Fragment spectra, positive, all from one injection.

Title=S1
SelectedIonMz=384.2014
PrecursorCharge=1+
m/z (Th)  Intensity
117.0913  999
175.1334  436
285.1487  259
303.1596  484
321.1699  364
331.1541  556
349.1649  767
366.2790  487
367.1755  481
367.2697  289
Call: Composition C19H30NO7+; not identified further. (p = 1.00). Elutes at 6.1 min.
Fragment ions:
  117.0913 C6H13O2+
  175.1334 C9H19O3+
  285.1487 C18H21O3+ loss of CH9NO4
  303.1596 C18H23O4+ loss of CH7NO3
  321.1699 C18H25O5+ loss of CH5NO2
  331.1541 C19H23O5+ loss of 2 H2O + NH3
  349.1649 C19H25O6+ loss of H2O + NH3
  367.1755 C19H27O7+ loss of NH3

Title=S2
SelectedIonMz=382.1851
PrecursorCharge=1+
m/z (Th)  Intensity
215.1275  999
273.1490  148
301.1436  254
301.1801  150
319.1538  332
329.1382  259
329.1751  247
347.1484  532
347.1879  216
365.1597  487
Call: C19H28NO7+; most likely C19H24O7 as [M+NH4]+. No structure assigned. (p = 0.97). Elutes at 6.1 min.
Fragment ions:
  215.1275 C11H19O4+
  273.1490 C17H21O3+
  301.1436 C18H21O4+ loss of CH7NO3
  319.1538 C18H23O5+ loss of CH5NO2
  329.1382 C19H21O5+ loss of 2 H2O + NH3
  347.1484 C19H23O6+ loss of H2O + NH3
  365.1597 C19H25O7+ loss of NH3

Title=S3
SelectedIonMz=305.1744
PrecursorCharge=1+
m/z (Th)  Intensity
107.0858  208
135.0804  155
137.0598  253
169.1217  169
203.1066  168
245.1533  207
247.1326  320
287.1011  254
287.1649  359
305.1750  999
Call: Composition C18H25O4+; not identified further. (p = 1.00). Elutes at 6.1 min.
Fragment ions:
  107.0858 C8H11+
  135.0804 C9H11O+
  137.0598 C8H9O2+
  169.1217 C10H17O2+
  203.1066 C13H15O2+
  245.1533 C16H21O2+ loss of C2H4O2
  247.1326 C15H19O3+ loss of C3H6O
  287.1649 C18H23O3+ loss of H2O
  305.1750 precursor

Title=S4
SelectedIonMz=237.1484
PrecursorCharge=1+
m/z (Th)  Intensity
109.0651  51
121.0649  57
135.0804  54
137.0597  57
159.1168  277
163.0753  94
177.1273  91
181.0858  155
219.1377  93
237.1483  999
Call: C14H21O3+; most likely C14H20O3 as [M+H]+. No structure assigned. (p = 0.90). Elutes at 6.1 min.
Fragment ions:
  109.0651 C7H9O+
  121.0649 C8H9O+
  135.0804 C9H11O+
  137.0597 C8H9O2+
  159.1168 C12H15+ loss of C2H6O3
  163.0753 C10H11O2+ loss of C4H10O
  177.1273 C12H17O+ loss of C2H4O2
  181.0858 C10H13O3+ loss of C4H8
  219.1377 C14H19O2+ loss of H2O
  237.1483 precursor

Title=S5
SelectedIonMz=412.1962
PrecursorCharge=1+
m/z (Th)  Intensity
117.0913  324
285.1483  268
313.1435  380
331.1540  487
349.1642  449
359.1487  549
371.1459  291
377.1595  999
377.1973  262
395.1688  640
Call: C20H30NO8+; most likely C20H26O8 as [M+NH4]+. No structure assigned. (p = 0.94). Elutes at 6.1 min.
Fragment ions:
  117.0913 C6H13O2+
  285.1483 C18H21O3+
  313.1435 C19H21O4+ loss of CH9NO4
  331.1540 C19H23O5+ loss of CH7NO3
  349.1642 C19H25O6+ loss of CH5NO2
  359.1487 C20H23O6+ loss of 2 H2O + NH3
  377.1595 C20H25O7+ loss of H2O + NH3

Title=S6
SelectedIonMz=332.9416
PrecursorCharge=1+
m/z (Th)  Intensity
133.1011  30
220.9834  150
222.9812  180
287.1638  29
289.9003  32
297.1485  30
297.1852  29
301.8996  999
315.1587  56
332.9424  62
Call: Unassigned. Elutes at 6.2 min.

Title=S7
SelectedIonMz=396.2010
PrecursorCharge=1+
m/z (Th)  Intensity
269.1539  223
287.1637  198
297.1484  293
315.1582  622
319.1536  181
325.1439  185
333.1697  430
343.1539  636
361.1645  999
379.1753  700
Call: C20H30NO7+; most likely C20H26O7 as [M+NH4]+. No structure assigned. (p = 0.95). Elutes at 6.2 min.
Fragment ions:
  269.1539 C18H21O2+
  287.1637 C18H23O3+
  297.1484 C19H21O3+ loss of CH9NO4
  319.1536 C18H23O5+ loss of C2H7NO2
  325.1439 C20H21O4+ loss of H9NO3
  333.1697 C19H25O5+ loss of CH5NO2
  343.1539 C20H23O5+ loss of 2 H2O + NH3
  361.1645 C20H25O6+ loss of H2O + NH3
  379.1753 C20H27O7+ loss of NH3

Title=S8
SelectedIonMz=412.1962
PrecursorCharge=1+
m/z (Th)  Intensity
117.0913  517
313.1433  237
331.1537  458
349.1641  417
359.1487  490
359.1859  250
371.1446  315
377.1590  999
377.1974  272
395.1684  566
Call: C20H30NO8+; most likely C20H26O8 as [M+NH4]+. No structure assigned. (p = 0.92). Elutes at 6.2 min.
Fragment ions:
  117.0913 C6H13O2+
  313.1433 C19H21O4+ loss of CH9NO4
  331.1537 C19H23O5+ loss of CH7NO3
  349.1641 C19H25O6+ loss of CH5NO2
  359.1487 C20H23O6+ loss of 2 H2O + NH3
  377.1590 C20H25O7+ loss of H2O + NH3

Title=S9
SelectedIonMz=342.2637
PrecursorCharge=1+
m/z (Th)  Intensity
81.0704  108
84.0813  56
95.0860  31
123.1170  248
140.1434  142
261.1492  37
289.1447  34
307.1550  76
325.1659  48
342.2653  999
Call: Composition C19H36NO4+; not identified further. Likely class: Fatty Acyls. (p = 1.00). Elutes at 6.3 min.
Fragment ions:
  81.0704 C6H9+
  84.0813 C5H10N+
  95.0860 C7H11+
  123.1170 C9H15+
  140.1434 C9H18N+
  342.2653 precursor

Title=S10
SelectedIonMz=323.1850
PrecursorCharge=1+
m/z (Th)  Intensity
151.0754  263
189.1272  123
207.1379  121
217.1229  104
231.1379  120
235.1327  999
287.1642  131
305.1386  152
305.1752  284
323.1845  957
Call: Composition C18H27O5+; not identified further. (p = 1.00). Elutes at 6.3 min.
Fragment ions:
  151.0754 C9H11O2+
  189.1272 C13H17O+
  207.1379 C13H19O2+
  217.1229 C14H17O2+
  231.1379 C15H19O2+ loss of C3H8O3
  235.1327 C14H19O3+ loss of C4H8O2
  287.1642 C18H23O3+ loss of 2 H2O
  305.1752 C18H25O4+ loss of H2O
  323.1845 precursor

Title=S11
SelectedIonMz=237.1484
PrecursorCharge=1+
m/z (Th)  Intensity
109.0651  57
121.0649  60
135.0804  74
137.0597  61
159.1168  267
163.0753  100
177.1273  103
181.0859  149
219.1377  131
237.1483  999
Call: C14H21O3+; most likely C14H20O3 as [M+H]+. No structure assigned. (p = 0.90). Elutes at 6.3 min.
Fragment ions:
  109.0651 C7H9O+
  121.0649 C8H9O+
  135.0804 C9H11O+
  137.0597 C8H9O2+
  159.1168 C12H15+ loss of C2H6O3
  163.0753 C10H11O2+ loss of C4H10O
  177.1273 C12H17O+ loss of C2H4O2
  181.0859 C10H13O3+ loss of C4H8
  219.1377 C14H19O2+ loss of H2O
  237.1483 precursor

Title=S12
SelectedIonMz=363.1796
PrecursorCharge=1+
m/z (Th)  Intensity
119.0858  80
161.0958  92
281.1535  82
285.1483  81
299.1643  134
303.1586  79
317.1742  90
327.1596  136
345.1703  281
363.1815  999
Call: Composition C20H27O6+; not identified further. (p = 1.00). Elutes at 6.3 min.
Fragment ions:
  119.0858 C9H11+
  161.0958 C11H13O+
  281.1535 C19H21O2+ loss of CH6O4
  285.1483 C18H21O3+ loss of C2H6O3
  299.1643 C19H23O3+ loss of CH2O2 + H2O
  327.1596 C20H23O4+ loss of 2 H2O
  345.1703 C20H25O5+ loss of H2O
  363.1815 precursor

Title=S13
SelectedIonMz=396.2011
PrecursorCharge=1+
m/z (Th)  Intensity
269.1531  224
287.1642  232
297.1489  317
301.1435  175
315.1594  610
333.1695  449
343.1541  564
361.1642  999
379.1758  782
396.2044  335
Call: C20H30NO7+; most likely C20H26O7 as [M+NH4]+. No structure assigned. (p = 0.95). Elutes at 6.3 min.
Fragment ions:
  269.1531 C18H21O2+
  287.1642 C18H23O3+
  297.1489 C19H21O3+ loss of CH9NO4
  301.1435 C18H21O4+ loss of C2H9NO3
  315.1594 C19H23O4+ loss of CH7NO3
  333.1695 C19H25O5+ loss of CH5NO2
  343.1541 C20H23O5+ loss of 2 H2O + NH3
  361.1642 C20H25O6+ loss of H2O + NH3
  379.1758 C20H27O7+ loss of NH3
  396.2044 precursor

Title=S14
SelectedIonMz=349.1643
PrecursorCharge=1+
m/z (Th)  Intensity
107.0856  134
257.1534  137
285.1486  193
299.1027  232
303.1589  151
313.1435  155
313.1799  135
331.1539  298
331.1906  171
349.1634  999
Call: Composition C19H25O6+; not identified further. (p = 0.99). Elutes at 6.4 min.
Fragment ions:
  107.0856 C8H11+
  257.1534 C17H21O2+ loss of C2H4O4
  285.1486 C18H21O3+ loss of CH2O2 + H2O
  303.1589 C18H23O4+ loss of CH2O2
  313.1435 C19H21O4+ loss of 2 H2O
  331.1539 C19H23O5+ loss of H2O
  349.1634 precursor

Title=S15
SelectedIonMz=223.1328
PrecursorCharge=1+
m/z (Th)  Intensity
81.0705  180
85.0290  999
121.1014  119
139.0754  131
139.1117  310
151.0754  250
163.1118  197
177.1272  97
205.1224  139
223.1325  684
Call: Composition C13H19O3+; not identified further. (p = 1.00). Elutes at 6.4 min.
Fragment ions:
  81.0705 C6H9+
  85.0290 C4H5O2+
  121.1014 C9H13+
  139.0754 C8H11O2+ loss of C5H8O
  139.1117 C9H15O+ loss of C4H4O2
  151.0754 C9H11O2+ loss of C4H8O
  163.1118 C11H15O+ loss of C2H4O2
  177.1272 C12H17O+ loss of CH2O2
  205.1224 C13H17O2+ loss of H2O
  223.1325 precursor

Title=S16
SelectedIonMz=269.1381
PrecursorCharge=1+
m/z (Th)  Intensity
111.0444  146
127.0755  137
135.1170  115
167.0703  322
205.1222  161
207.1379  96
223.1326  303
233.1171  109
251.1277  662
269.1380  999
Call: Composition C14H21O5+; not identified further. (p = 1.00). Elutes at 6.4 min.
Fragment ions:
  111.0444 C6H7O2+
  127.0755 C7H11O2+
  135.1170 C10H15+
  167.0703 C9H11O3+
  205.1222 C13H17O2+ loss of CH2O2 + H2O
  207.1379 C13H19O2+ loss of CH2O3
  223.1326 C13H19O3+ loss of CH2O2
  233.1171 C14H17O3+ loss of 2 H2O
  251.1277 C14H19O4+ loss of H2O
  269.1380 precursor

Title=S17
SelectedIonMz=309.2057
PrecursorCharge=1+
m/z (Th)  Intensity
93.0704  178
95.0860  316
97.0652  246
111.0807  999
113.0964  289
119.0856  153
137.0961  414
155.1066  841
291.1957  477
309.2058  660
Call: Composition C18H29O4+; not identified further. (p = 0.99). Elutes at 6.5 min.
Fragment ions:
  93.0704 C7H9+
  95.0860 C7H11+
  97.0652 C6H9O+
  111.0807 C7H11O+
  113.0964 C7H13O+
  119.0856 C9H11+
  137.0961 C9H13O+
  155.1066 C9H15O2+
  291.1957 C18H27O3+ loss of H2O
  309.2058 precursor

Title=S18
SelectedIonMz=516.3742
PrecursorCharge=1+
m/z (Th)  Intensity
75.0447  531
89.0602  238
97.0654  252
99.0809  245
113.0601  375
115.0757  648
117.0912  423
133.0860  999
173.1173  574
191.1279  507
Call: C24H54NO10+; most likely C24H50O10 as [M+NH4]+. No structure assigned. (p = 0.93). Elutes at 6.5 min.
Fragment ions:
  75.0447 C3H7O2+
  89.0602 C4H9O2+
  97.0654 C6H9O+
  99.0809 C6H11O+
  113.0601 C6H9O2+
  115.0757 C6H11O2+
  117.0912 C6H13O2+
  133.0860 C6H13O3+
  173.1173 C9H17O3+
  191.1279 C9H19O4+

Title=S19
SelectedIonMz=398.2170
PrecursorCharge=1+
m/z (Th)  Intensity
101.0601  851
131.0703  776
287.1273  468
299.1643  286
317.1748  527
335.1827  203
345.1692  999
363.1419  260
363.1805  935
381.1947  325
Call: C20H32NO7+; most likely C20H28O7 as [M+NH4]+. No structure assigned. (p = 0.94). Elutes at 6.5 min.
Fragment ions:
  101.0601 C5H9O2+
  131.0703 C6H11O3+
  287.1273 C17H19O4+
  299.1643 C19H23O3+ loss of CH9NO4
  317.1748 C19H25O4+ loss of CH7NO3
  345.1692 C20H25O5+ loss of 2 H2O + NH3
  363.1805 C20H27O6+ loss of H2O + NH3

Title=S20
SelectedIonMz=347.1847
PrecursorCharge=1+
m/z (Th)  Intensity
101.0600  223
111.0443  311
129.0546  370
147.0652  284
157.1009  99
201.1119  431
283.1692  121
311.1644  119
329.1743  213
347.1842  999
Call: Composition C20H27O5+; not identified further. (p = 1.00). Elutes at 6.5 min.
Fragment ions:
  101.0600 C5H9O2+
  111.0443 C6H7O2+
  129.0546 C6H9O3+
  147.0652 C6H11O4+
  157.1009 C12H13+
  201.1119 C10H17O4+
  283.1692 C19H23O2+ loss of CH2O2 + H2O
  311.1644 C20H23O3+ loss of 2 H2O
  329.1743 C20H25O4+ loss of H2O
  347.1842 precursor

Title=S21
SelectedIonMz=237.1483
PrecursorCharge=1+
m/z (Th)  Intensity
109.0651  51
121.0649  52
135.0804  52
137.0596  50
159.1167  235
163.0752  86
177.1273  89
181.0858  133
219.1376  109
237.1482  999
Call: C14H21O3+; most likely C14H20O3 as [M+H]+. No structure assigned. (p = 0.90). Elutes at 6.5 min.
Fragment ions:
  109.0651 C7H9O+
  121.0649 C8H9O+
  135.0804 C9H11O+
  137.0596 C8H9O2+
  159.1167 C12H15+ loss of C2H6O3
  163.0752 C10H11O2+ loss of C4H10O
  177.1273 C12H17O+ loss of C2H4O2
  181.0858 C10H13O3+ loss of C4H8
  219.1376 C14H19O2+ loss of H2O
  237.1482 precursor

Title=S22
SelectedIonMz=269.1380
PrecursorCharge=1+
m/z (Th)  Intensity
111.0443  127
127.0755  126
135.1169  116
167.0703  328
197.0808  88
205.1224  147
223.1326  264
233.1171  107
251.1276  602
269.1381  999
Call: Composition C14H21O5+; not identified further. (p = 1.00). Elutes at 6.5 min.
Fragment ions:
  111.0443 C6H7O2+
  127.0755 C7H11O2+
  135.1169 C10H15+
  167.0703 C9H11O3+
  197.0808 C10H13O4+ loss of C4H8O
  205.1224 C13H17O2+ loss of CH2O2 + H2O
  223.1326 C13H19O3+ loss of CH2O2
  233.1171 C14H17O3+ loss of 2 H2O
  251.1276 C14H19O4+ loss of H2O
  269.1381 precursor

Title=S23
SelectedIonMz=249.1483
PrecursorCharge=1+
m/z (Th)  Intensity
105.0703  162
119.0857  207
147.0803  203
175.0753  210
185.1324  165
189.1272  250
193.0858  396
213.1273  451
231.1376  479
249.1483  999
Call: Composition C15H21O3+; not identified further. (p = 1.00). Elutes at 6.5 min.
Fragment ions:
  105.0703 C8H9+
  119.0857 C9H11+
  147.0803 C10H11O+
  175.0753 C11H11O2+ loss of C4H10O
  185.1324 C14H17+ loss of CH2O2 + H2O
  189.1272 C13H17O+ loss of C2H4O2
  193.0858 C11H13O3+ loss of C4H8
  213.1273 C15H17O+ loss of 2 H2O
  231.1376 C15H19O2+ loss of H2O
  249.1483 precursor

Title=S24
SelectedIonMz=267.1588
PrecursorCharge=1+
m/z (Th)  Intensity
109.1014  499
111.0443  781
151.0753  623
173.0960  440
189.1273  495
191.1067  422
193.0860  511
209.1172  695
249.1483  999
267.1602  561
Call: C15H23O4+; most likely C15H22O4 as [M+H]+. No structure assigned. (p = 0.79). Elutes at 6.6 min.
Fragment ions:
  109.1014 C8H13+
  111.0443 C6H7O2+
  151.0753 C9H11O2+
  173.0960 C12H13O+ loss of C3H10O3
  189.1273 C13H17O+ loss of C2H6O3
  191.1067 C12H15O2+ loss of C3H8O2
  193.0860 C11H13O3+ loss of C4H10O
  209.1172 C12H17O3+ loss of C3H6O
  249.1483 C15H21O3+ loss of H2O
  267.1602 precursor

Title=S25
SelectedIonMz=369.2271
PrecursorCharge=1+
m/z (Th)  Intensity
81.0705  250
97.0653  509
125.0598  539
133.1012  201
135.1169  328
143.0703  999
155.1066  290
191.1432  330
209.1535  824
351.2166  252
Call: Composition C20H33O6+; not identified further. (p = 1.00). Elutes at 6.6 min.
Fragment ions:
  81.0705 C6H9+
  97.0653 C6H9O+
  125.0598 C7H9O2+
  133.1012 C10H13+
  135.1169 C10H15+
  143.0703 C7H11O3+
  155.1066 C9H15O2+
  191.1432 C13H19O+
  209.1535 C13H21O2+
  351.2166 C20H31O5+ loss of H2O

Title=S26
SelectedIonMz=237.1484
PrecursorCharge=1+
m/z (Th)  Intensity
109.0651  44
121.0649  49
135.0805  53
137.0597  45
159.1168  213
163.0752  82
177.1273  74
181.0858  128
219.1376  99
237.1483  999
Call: C14H21O3+; most likely C14H20O3 as [M+H]+. No structure assigned. (p = 0.90). Elutes at 6.6 min.
Fragment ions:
  109.0651 C7H9O+
  121.0649 C8H9O+
  135.0805 C9H11O+
  137.0597 C8H9O2+
  159.1168 C12H15+ loss of C2H6O3
  163.0752 C10H11O2+ loss of C4H10O
  177.1273 C12H17O+ loss of C2H4O2
  181.0858 C10H13O3+ loss of C4H8
  219.1376 C14H19O2+ loss of H2O
  237.1483 precursor

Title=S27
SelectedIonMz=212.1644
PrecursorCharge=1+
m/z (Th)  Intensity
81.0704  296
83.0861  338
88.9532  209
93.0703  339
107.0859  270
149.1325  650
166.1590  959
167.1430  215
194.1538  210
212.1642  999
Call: Composition C12H22NO2+; not identified further. (p = 1.00). Elutes at 6.6 min.
Fragment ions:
  81.0704 C6H9+
  83.0861 C6H11+
  93.0703 C7H9+
  107.0859 C8H11+
  149.1325 C11H17+ loss of CH5NO2
  166.1590 C11H20N+ loss of CH2O2
  167.1430 C11H19O+ loss of CH3NO
  194.1538 C12H20NO+ loss of H2O
  212.1642 precursor

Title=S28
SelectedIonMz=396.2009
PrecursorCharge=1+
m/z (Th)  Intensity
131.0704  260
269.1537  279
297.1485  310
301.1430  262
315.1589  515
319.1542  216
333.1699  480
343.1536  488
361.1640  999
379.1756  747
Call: C20H30NO7+; most likely C20H26O7 as [M+NH4]+. No structure assigned. (p = 0.93). Elutes at 6.6 min.
Fragment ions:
  131.0704 C6H11O3+
  269.1537 C18H21O2+
  297.1485 C19H21O3+ loss of CH9NO4
  301.1430 C18H21O4+ loss of C2H9NO3
  315.1589 C19H23O4+ loss of CH7NO3
  319.1542 C18H23O5+ loss of C2H7NO2
  333.1699 C19H25O5+ loss of CH5NO2
  343.1536 C20H23O5+ loss of 2 H2O + NH3
  361.1640 C20H25O6+ loss of H2O + NH3
  379.1756 C20H27O7+ loss of NH3

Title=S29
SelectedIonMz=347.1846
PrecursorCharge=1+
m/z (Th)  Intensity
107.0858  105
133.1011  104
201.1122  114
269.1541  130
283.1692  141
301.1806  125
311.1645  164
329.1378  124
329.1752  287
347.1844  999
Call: Composition C20H27O5+; not identified further. (p = 0.99). Elutes at 6.6 min.
Fragment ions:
  107.0858 C8H11+
  133.1011 C10H13+
  201.1122 C10H17O4+
  269.1541 C18H21O2+ loss of C2H6O3
  283.1692 C19H23O2+ loss of CH2O2 + H2O
  301.1806 C19H25O3+ loss of CH2O2
  311.1645 C20H23O3+ loss of 2 H2O
  329.1752 C20H25O4+ loss of H2O
  347.1844 precursor

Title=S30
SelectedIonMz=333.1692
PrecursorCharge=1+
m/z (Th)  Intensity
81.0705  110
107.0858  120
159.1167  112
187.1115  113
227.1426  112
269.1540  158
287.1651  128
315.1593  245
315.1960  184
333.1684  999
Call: Composition C19H25O5+; not identified further. (p = 1.00). Elutes at 6.6 min.
Fragment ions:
  81.0705 C6H9+
  107.0858 C8H11+
  159.1167 C12H15+
  187.1115 C13H15O+
  227.1426 C16H19O+
  269.1540 C18H21O2+ loss of CH2O2 + H2O
  287.1651 C18H23O3+ loss of CH2O2
  315.1593 C19H23O4+ loss of H2O
  333.1684 precursor

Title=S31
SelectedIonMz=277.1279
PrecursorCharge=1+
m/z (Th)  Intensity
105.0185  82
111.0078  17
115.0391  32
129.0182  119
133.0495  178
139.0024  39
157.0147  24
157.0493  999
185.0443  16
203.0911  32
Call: [M+H]+ of Triethyl citrate (C12H20O7); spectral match. C(=O)(OCC)C(O)(CC(=O)OCC)CC(=O)OCC. Elutes at 6.7 min.
Fragment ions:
  105.0185 C3H5O4+
  111.0078 C5H3O3+
  115.0391 C5H7O3+
  129.0182 C5H5O4+
  133.0495 C5H9O4+
  157.0493 C7H9O4+
  203.0911 C9H15O5+ loss of C3H6O2

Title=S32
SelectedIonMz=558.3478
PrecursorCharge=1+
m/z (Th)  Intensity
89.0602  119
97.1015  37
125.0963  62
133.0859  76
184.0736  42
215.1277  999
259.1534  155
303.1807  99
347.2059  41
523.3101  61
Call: C25H52NO12+; most likely C25H48O12 as [M+NH4]+. No structure assigned. (p = 0.99). Elutes at 6.7 min.
Fragment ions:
  89.0602 C4H9O2+
  125.0963 C8H13O+
  133.0859 C6H13O3+
  215.1277 C11H19O4+
  303.1807 C15H27O6+
Chance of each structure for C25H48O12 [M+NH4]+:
  0.13 O=C(O)CCCCCCCC(=O)OCCOCCOCCOCCOCCOCCOCCOCCO (in silico)
  0.09 O=C(CCCCCCCC(=O)OCCOCCOCCOCCO)OCCOCCOCCOCCO (in silico)
  0.78 other

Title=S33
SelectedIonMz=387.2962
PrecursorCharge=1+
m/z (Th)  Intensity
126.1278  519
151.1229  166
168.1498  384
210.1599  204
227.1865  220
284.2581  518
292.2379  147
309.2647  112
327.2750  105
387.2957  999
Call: Formula only (level 4): C19H38N4O4, [M+H]+. Elutes at 6.7 min.
Fragment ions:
  126.1278 C8H16N+
  151.1229 C9H15N2+
  168.1498 C9H18N3+
  210.1599 C11H20N3O+
  227.1865 C11H23N4O+
  284.2581 C17H34NO2+
  292.2379 C17H30N3O+ loss of C2H9NO3
  309.2647 C17H33N4O+ loss of C2H6O3
  327.2750 C17H35N4O2+ loss of C2H4O2
  387.2957 precursor

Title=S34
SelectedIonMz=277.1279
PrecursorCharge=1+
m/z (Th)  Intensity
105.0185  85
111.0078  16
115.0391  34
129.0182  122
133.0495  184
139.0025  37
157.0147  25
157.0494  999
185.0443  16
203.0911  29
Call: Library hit: Triethyl citrate; C12H20O7; [M+H]+; CCOC(=O)CC(O)(CC(=O)OCC)C(=O)OCC. Elutes at 6.8 min.
Fragment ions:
  105.0185 C3H5O4+
  111.0078 C5H3O3+
  115.0391 C5H7O3+
  129.0182 C5H5O4+
  133.0495 C5H9O4+
  157.0494 C7H9O4+
  203.0911 C9H15O5+ loss of C3H6O2

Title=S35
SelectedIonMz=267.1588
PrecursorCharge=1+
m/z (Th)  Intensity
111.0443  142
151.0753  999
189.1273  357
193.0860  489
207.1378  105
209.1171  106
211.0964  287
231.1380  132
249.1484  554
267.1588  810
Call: C15H23O4+; most likely C15H22O4 as [M+H]+. No structure assigned. (p = 0.79). Elutes at 6.8 min.
Fragment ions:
  111.0443 C6H7O2+
  151.0753 C9H11O2+
  189.1273 C13H17O+ loss of C2H6O3
  193.0860 C11H13O3+ loss of C4H10O
  207.1378 C13H19O2+ loss of C2H4O2
  209.1171 C12H17O3+ loss of C3H6O
  211.0964 C11H15O4+ loss of C4H8
  231.1380 C15H19O2+ loss of 2 H2O
  249.1484 C15H21O3+ loss of H2O
  267.1588 precursor

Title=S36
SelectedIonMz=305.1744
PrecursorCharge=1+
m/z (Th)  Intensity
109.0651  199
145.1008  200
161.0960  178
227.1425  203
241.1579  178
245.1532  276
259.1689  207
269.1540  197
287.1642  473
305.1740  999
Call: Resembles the [M+H]+ spectrum of parthenolide (C=C1C(=O)OC2C1CCC(C)=CCCC1(C)OC21, m/z 249.1485); the precursor differs by +C3H4O. So [M+H]+ of C18H24O4. Treat the relationship as a lead only. Elutes at 6.8 min.
Fragment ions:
  109.0651 C7H9O+
  145.1008 C11H13+
  161.0960 C11H13O+
  227.1425 C16H19O+ loss of C2H6O3
  245.1532 C16H21O2+ loss of C2H4O2
  259.1689 C17H23O2+ loss of CH2O2
  269.1540 C18H21O2+ loss of 2 H2O
  287.1642 C18H23O3+ loss of H2O
  305.1740 precursor

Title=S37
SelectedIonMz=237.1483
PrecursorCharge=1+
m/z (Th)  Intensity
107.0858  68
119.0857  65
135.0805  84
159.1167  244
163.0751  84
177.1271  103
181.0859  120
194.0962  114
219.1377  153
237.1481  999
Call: C14H21O3+; most likely C14H20O3 as [M+H]+. No structure assigned. (p = 0.89). Elutes at 6.8 min.
Fragment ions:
  107.0858 C8H11+
  119.0857 C9H11+
  135.0805 C9H11O+
  159.1167 C12H15+ loss of C2H6O3
  163.0751 C10H11O2+ loss of C4H10O
  177.1271 C12H17O+ loss of C2H4O2
  181.0859 C10H13O3+ loss of C4H8
  219.1377 C14H19O2+ loss of H2O
  237.1481 precursor

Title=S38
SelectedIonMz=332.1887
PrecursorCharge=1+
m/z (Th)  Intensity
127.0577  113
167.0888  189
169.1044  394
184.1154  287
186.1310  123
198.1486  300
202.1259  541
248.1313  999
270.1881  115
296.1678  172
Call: C16H30NO4S+; most likely C16H29NO4S as [M+H]+. No structure assigned. (p = 0.90). Elutes at 6.8 min.
Fragment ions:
  127.0577 C7H11S+
  167.0888 C10H15S+
  169.1044 C10H17S+
  184.1154 C10H18NS+
  186.1310 C10H20NS+
  198.1486 C11H20NO2+
  202.1259 C10H20NOS+
  248.1313 C11H22NO3S+ loss of C5H8O
  270.1881 C15H28NOS+ loss of CH2O3
  296.1678 C16H26NO2S+ loss of 2 H2O

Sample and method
Source given for the study: environmental samples
MS platform: Q Exactive
Preparation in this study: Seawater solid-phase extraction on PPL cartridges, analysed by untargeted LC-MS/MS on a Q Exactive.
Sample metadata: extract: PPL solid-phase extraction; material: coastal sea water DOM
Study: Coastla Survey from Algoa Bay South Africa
